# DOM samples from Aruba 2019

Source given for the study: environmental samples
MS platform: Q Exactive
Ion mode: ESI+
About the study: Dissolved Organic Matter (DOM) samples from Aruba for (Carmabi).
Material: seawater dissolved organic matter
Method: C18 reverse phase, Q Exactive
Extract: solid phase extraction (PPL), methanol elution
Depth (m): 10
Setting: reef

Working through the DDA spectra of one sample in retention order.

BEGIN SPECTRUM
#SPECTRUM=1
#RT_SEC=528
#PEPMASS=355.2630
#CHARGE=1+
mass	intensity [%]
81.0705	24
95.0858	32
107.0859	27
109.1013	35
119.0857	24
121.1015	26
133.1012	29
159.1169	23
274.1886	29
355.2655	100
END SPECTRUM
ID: Ion formula C24H35O2+; adduct and structure open.
Possible structures for C24H38O4 [M+H-2H2O]+ (probability): 0.12 Apocholic acid, CC(CCC(=O)O)C1CCC2=C3CCC4CC(O)CCC4(C)C3CC(O)C21C; 0.05 CC(CCC(=O)O)C1CCC2C3CC(=O)C4CC(O)CCC4(C)C3CCC12C; 0.04 7alpha,12alpha-Dihydroxy-5beta-chol-3-en-24-oic Acid, CC(CCC(=O)O)C1CCC2C3C(O)CC4C=CCCC4(C)C3CC(O)C12C; 0.04 3a,7k-chenodeoxy-cholic-acid, CC(CCC(=O)O)C1CCC2C3C(=O)CC4CC(O)CCC4(C)C3CCC12C; 0.75 none of these

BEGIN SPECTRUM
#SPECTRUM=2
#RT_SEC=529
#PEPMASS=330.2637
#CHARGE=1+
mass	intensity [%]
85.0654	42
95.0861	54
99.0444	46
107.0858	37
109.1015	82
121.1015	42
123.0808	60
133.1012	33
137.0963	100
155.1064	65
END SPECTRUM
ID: Ion formula probably C18H36NO4+.

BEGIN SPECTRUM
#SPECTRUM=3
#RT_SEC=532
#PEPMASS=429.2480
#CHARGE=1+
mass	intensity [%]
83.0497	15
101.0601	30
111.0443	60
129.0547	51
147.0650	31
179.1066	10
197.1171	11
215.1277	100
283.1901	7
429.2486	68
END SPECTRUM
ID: Fragment formulas: 215.1277 C11H19O4+, 147.0650 C6H11O4+, 129.0547 C6H9O3+, 111.0443 C6H7O2+, 101.0601 C5H9O2+, 83.0497 C5H7O+. Ion formula C22H37O8+; adduct and structure open.

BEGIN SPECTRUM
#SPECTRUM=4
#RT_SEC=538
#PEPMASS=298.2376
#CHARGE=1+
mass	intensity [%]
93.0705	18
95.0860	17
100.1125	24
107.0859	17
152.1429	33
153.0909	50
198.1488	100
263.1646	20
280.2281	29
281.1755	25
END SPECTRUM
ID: Fragments: 198.1488 C11H20NO2+, 153.0909 C9H13O2+, 152.1429 C10H18N+. Ion formula C17H32NO3+; adduct and structure open.

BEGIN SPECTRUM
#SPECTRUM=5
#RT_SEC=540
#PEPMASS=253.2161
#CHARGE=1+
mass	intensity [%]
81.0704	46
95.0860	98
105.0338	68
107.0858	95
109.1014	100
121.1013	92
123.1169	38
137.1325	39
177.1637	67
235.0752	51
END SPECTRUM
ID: Fragment formulas: 109.1014 C8H13+, 107.0858 C8H11+, 95.0860 C7H11+. Ion formula C16H29O2+; adduct and structure open.

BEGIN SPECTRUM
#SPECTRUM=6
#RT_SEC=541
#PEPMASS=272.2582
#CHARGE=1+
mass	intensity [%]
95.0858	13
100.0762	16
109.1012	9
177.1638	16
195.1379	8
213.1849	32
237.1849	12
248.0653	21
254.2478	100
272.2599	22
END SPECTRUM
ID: Fragment formulas: 254.2478 C16H32NO+, 213.1849 C13H25O2+, 100.0762 C5H10NO+. Ion formula C16H34NO2+; adduct and structure open.

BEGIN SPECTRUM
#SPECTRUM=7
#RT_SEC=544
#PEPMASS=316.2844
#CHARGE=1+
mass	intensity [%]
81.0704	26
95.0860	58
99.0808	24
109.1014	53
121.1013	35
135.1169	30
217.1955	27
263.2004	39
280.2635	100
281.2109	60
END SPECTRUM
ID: Assigned ions: 280.2635 C18H34NO+, 109.1014 C8H13+, 95.0860 C7H11+. Ion formula C18H38NO3+; adduct and structure open.

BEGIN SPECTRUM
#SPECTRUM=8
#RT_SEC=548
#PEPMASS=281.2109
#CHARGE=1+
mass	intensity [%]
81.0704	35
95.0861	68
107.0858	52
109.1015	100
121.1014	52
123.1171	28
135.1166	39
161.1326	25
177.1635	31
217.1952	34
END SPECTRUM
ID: Fragment formulas: 135.1166 C10H15+, 121.1014 C9H13+, 109.1015 C8H13+, 107.0858 C8H11+, 95.0861 C7H11+, 81.0704 C6H9+. Ion formula C17H29O3+; adduct and structure open.

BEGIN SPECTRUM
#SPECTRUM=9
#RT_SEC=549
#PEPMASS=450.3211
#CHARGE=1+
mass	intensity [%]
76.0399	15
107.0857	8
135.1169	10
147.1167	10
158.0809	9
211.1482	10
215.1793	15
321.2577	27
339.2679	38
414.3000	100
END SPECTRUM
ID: Main product ions: 414.3000 C26H40NO3+, 339.2679 C24H35O+, 321.2577 C24H33+, 215.1793 C16H23+, 211.1482 C16H19+, 76.0399 C2H6NO2+. Glycoursodeoxycholic acid, CC(CCC(=O)NCC(=O)O)C1CCC2C3C(O)CC4CC(O)CCC4(C)C3CCC12C or a close isomer (C26H43NO5, [M+H]+). Likely class: Steroids and steroid derivatives.
Possible structures for C26H43NO5 [M+H]+ (probability): 0.30 glycodeoxycholic acid, CC(CCC(=O)NCC(=O)O)C1CCC2C3CCC4CC(O)CCC4(C)C3CC(O)C12C; 0.11 Glycoursodeoxycholic acid, CC(CCC(=O)NCC(=O)O)C1CCC2C3C(O)CC4CC(O)CCC4(C)C3CCC12C; 0.59 none of these

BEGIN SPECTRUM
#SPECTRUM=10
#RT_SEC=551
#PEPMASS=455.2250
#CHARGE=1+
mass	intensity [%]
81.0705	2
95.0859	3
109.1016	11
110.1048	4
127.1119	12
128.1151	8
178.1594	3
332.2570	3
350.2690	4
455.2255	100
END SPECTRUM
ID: Ion C21H36NaO9+, likely [M+Na]+ of C21H36O9; structure open. This ion alone may not settle the call.

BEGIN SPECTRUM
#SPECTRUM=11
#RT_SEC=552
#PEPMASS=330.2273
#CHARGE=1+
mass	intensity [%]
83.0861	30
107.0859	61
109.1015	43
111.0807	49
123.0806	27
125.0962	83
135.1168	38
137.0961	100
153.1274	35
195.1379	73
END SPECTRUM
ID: Fragments: 195.1379 C12H19O2+, 137.0961 C9H13O+, 125.0962 C8H13O+. Ion formula C17H32NO5+; adduct and structure open.

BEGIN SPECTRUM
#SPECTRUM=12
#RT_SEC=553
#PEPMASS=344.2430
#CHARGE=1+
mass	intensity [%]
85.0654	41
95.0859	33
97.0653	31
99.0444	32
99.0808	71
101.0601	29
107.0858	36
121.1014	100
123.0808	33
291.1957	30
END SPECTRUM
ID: Fragments: 123.0808 C8H11O+, 121.1014 C9H13+, 107.0858 C8H11+, 99.0808 C6H11O+, 95.0859 C7H11+, 85.0654 C5H9O+. Ion formula C18H34NO5+; adduct and structure open.
